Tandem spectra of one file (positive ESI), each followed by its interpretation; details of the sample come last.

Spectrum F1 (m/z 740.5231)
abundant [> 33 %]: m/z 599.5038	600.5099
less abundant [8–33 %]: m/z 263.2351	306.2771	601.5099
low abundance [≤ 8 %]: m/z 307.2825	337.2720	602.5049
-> PE 36:4, C41H74NO8P, [M+H]+; phosphatidylethanolamine by its class-specific fragments. Observed at 8.1 min.
Annotated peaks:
600.5099 C35H71NO4P+
599.5038 C39H67O4+
337.2720 C21H37O3+
306.2771 C20H36NO+

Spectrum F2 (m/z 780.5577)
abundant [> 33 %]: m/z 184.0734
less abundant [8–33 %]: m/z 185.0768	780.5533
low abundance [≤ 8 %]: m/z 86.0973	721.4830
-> C44H79NO8P+; most likely C44H78NO8P as [M+H]+. No structure assigned. Confidence 0.98. Observed at 8.8 min.
Annotated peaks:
780.5533 C44H79NO8P+ (precursor)
721.4830 C41H70O8P+
184.0734 C5H15NO4P+
86.0973 C5H12N+

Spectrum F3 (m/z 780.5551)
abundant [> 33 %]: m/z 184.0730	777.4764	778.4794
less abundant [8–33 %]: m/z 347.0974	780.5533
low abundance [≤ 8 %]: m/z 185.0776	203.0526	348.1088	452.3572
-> [M+H]+ of PC 36:5, C44H78NO8P (rule-based lipid annotation). Observed at 9.4 min.
Annotated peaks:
780.5533 C44H79NO8P+ (precursor)
184.0730 C5H15NO4P+

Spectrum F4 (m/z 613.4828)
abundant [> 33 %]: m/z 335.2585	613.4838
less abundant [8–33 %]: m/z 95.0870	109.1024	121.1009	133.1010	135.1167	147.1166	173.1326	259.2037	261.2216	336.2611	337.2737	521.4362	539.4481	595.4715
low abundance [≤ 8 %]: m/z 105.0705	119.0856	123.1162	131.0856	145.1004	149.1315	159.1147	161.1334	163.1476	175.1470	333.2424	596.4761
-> Ion formula C39H65O5+; adduct and structure open. Confidence 1.00. Observed at 9.6 min.
Annotated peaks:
613.4838 C39H65O5+ (precursor)
595.4715 C39H63O4+
539.4481 C36H59O3+
521.4362 C36H57O2+
337.2737 C21H37O3+
335.2585 C21H35O3+
333.2424 C21H33O3+
261.2216 C18H29O+
175.1470 C13H19+
173.1326 C13H17+
163.1476 C12H19+
149.1315 C11H17+
147.1166 C11H15+
145.1004 C11H13+
135.1167 C10H15+
133.1010 C10H13+
131.0856 C10H11+
123.1162 C9H15+
121.1009 C9H13+
119.0856 C9H11+
105.0705 C8H9+

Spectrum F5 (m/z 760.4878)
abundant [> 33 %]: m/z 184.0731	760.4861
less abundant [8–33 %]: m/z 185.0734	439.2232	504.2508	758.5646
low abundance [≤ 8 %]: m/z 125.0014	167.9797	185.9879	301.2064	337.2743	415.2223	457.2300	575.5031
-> The ion is best explained as C43H71NO8P+. Observed at 9.8 min.
Annotated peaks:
760.4861 C43H71NO8P+ (precursor)
575.5031 C37H67O4+
504.2508 C27H39NO6P+
439.2232 C23H36O6P+
415.2223 C21H36O6P+
337.2743 C21H37O3+
184.0731 C5H15NO4P+

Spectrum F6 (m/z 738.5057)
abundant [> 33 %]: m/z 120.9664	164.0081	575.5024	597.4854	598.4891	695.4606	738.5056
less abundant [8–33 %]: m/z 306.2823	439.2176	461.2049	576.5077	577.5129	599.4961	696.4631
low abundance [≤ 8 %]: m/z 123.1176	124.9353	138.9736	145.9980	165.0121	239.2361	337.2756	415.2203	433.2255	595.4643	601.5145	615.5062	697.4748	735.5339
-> C39H74NNaO8P+; most likely C39H74NO8P as [M+Na]+. No structure assigned. Confidence 0.98. Observed at 9.8 min.
Annotated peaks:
738.5056 C39H74NNaO8P+ (precursor)
697.4748 C37H71NaO8P+
695.4606 C37H69NaO8P+
601.5145 C37H70NaO4+
598.4891 C37H67NaO4+•
415.2203 C19H37NaO6P+
239.2361 C16H31O+
164.0081 C2H8NNaO4P+
145.9980 C2H6NNaO3P+

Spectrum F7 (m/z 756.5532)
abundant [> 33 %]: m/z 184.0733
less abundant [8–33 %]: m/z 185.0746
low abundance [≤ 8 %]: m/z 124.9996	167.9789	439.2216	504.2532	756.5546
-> [M+H]+ of PC 34:3, C42H78NO8P (rule-based lipid annotation). Only the total of carbons and double bonds is known. Observed at 9.9 min.
Annotated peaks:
756.5546 C42H79NO8P+ (precursor)
184.0733 C5H15NO4P+
124.9996 C2H6O4P+

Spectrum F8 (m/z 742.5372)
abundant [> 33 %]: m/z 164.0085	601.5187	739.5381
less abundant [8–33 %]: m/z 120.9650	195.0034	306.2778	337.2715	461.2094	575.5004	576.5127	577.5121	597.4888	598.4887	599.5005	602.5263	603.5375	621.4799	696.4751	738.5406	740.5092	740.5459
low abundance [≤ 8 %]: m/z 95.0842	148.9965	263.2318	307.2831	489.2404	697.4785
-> PE 36:3, C41H76NO8P, [M+H]+; phosphatidylethanolamine by its class-specific fragments. Observed at 9.9 min.
Annotated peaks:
696.4751 C39H69O8P+•
603.5375 C39H71O4+
602.5263 C35H73NO4P+
601.5187 C39H69O4+
599.5005 C39H67O4+
597.4888 C39H65O4+
575.5004 C37H67O4+
337.2715 C21H37O3+
306.2778 C20H36NO+

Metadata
Organism: Solanum lycopersicum
Mass spectrometer: maXis
Strain: cherry tomato
Material: tomato fruit
Method: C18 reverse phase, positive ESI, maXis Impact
Organic: yes
Setting: Grocery Store
Time: day 5
Extract: ethanol-water (19:1)
Treatment: fresh
Title: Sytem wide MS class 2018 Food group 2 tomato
